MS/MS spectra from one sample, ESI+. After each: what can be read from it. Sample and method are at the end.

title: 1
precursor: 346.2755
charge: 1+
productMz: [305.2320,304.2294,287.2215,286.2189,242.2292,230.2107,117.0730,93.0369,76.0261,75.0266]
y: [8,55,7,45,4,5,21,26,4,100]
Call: No confident match or formula. RT 564 s.

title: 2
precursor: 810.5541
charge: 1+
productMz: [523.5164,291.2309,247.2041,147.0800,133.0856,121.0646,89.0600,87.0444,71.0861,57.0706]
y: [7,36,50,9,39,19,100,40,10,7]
ann: [null,"C19H31O2+","C17H27O+","C10H11O+","C6H13O3+","C8H9O+","C4H9O2+","C4H7O2+","C5H11+","C4H9+"]
Call: C41H80NO14+; most likely C41H76O14 as [M+NH4]+. No structure assigned. Class: Phenol ethers. RT 580 s.
Candidates for C41H76O14 [M+NH4]+, with the chance of each: CCCCCCCCCc1ccc(OCCOCCOCCOCCOCCOCCOCCOCCOCCOCCOCCOCCOCCO)cc1, p=0.46 | CCCCCCC(C)(C)c1ccc(OCCOCCOCCOCCOCCOCCOCCOCCOCCOCCOCCOCCOCCO)cc1, p=0.07 | CCC(C)CCC(CC)c1ccc(OCCOCCOCCOCCOCCOCCOCCOCCOCCOCCOCCOCCOCCO)cc1, p=0.05 | CCCCCC(C)(CC)c1ccc(OCCOCCOCCOCCOCCOCCOCCOCCOCCOCCOCCOCCOCCO)cc1, p=0.04 | something else, p=0.38

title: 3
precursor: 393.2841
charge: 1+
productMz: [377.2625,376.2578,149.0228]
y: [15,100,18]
ann: [null,"C21H34N3O3+ (NH3 lost)","C8H5O3+"]
Call: Best ion formula, uncertain: C21H37N4O3+. RT 562 s.
Candidates for C21H33N3O3 [M+NH4]+, with the chance of each: CC(C)(C)C(=O)Nc1cc(NC(=O)C(C)(C)C)cc(NC(=O)C(C)(C)C)c1, p=0.25 | something else, p=0.75

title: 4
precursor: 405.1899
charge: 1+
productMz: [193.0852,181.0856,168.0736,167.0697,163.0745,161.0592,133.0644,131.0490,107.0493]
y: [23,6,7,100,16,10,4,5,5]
ann: ["C11H13O3+",null,null,"C9H11O3+","C10H11O2+","C10H9O2+",null,"C9H7O+",null]
Call: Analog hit: Hexahydrocurcumin | COc1cc(CCC(=O)CC(O)CCc2ccc(O)c(OC)c2)ccc1O | [M+H]+ | delta +30.0106 | +CH2O. Ion C22H29O7+, neutral C22H28O7. Treat the relationship as a lead only. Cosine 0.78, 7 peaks. RT 463 s.

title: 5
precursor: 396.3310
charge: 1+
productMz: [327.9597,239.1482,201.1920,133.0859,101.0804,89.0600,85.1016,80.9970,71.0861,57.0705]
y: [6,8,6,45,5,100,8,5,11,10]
ann: [null,"C10H23O6+",null,"C6H13O3+",null,"C4H9O2+","C6H13+","C4HO2+","C5H11+","C4H9+"]
Call: C20H46NO6+; most likely C20H42O6 as [M+NH4]+. No structure assigned. Class: Organooxygen compounds. RT 573 s.
Candidates for C20H42O6 [M+NH4]+, with the chance of each: 2-[2-[2-[2-(2-decoxyethoxy)ethoxy]ethoxy]ethoxy]ethanol, CCCCCCCCCCOCCOCCOCCOCCOCCO, p=0.52 | CCCCC(C)CCCCOCCOCCOCCOCCOCCO, p=0.06 | CCCCCCC(C)CCOCCOCCOCCOCCOCCO, p=0.05 | CC(C)CCCCCCCOCCOCCOCCOCCOCCO, p=0.04 | CCCCCC(C)CCCOCCOCCOCCOCCOCCO, p=0.04 | something else, p=0.29

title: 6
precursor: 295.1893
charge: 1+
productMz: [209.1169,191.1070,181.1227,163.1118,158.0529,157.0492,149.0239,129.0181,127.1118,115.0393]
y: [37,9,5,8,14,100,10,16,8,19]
ann: ["C12H17O3+ (C5H10O lost)","C12H15O2+","C11H17O2+","C11H15O+",null,"C7H9O4+","C8H5O3+","C5H5O4+","C8H15O+","C5H7O3+"]
Call: Best ion formula, uncertain: C17H27O4+. RT 502 s.

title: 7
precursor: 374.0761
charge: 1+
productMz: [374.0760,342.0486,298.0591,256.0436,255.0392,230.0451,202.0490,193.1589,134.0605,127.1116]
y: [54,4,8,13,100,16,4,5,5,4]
ann: ["C20H12N3O5+ precursor",null,null,null,"C13H7N2O4+","C12H8NO4+",null,null,null,null]
Call: Composition C20H12N3O5+; not identified further. This ion alone may not settle the call. RT 494 s.

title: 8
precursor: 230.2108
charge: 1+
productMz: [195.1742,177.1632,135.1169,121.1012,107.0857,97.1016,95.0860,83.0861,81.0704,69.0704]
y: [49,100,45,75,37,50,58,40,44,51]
ann: ["C13H23O+ (H2O + NH3 lost)","C13H21+ (2 H2O + NH3 lost)","C10H15+ (C3H13NO2 lost)","C9H13+","C8H11+","C7H13+","C7H11+","C6H11+","C6H9+","C5H9+"]
Call: Composition C13H28NO2+; not identified further. Class: Fatty Acyls. RT 507 s.

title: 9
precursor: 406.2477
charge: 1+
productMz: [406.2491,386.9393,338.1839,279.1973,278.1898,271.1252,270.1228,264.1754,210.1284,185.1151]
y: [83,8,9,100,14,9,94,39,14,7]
ann: ["C25H32N3O2+ precursor",null,null,"C20H25N+•","C20H24N+",null,"C15H16N3O2+","C19H22N+","C15H16N+",null]
Call: C25H32N3O2+; most likely C25H31N3O2 as [M+H]+. No structure assigned. Class: Carboxylic acids and derivatives. RT 587 s.

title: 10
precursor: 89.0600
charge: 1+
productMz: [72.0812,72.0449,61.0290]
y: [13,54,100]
ann: [null,null,"C2H5O2+ (C2H4 lost)"]
Call: Composition C4H9O2+; not identified further. Possibly formed in the source. RT 609 s.

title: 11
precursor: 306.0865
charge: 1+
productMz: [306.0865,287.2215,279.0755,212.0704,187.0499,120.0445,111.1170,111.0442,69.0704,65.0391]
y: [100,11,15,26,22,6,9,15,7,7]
ann: ["C17H12N3O3+ precursor",null,"C16H11N2O3+ (HCN lost)","C13H10NO2+ (C4H2N2O lost)","C10H7N2O2+","C7H6NO+",null,null,null,"C5H5+"]
Call: C17H12N3O3+; most likely C17H11N3O3 as [M+H]+. No structure assigned. RT 534 s.

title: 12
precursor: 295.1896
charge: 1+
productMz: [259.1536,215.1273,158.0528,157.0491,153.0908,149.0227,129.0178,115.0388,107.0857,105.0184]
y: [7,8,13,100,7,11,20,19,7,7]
ann: [null,"C11H19O4+ (C6H8 lost)",null,"C7H9O4+","C9H13O2+","C8H5O3+","C5H5O4+","C5H7O3+","C8H11+","C3H5O4+"]
Call: Best ion formula, uncertain: C17H27O4+. RT 481 s.

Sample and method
The study covers: Bacteria, Fungi
Mass spectrometer: Q Exactive Plus
Setting: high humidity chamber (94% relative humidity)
Material: building material coupon swab
Study: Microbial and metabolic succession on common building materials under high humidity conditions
Keywords: metabolomics, built environment
Repository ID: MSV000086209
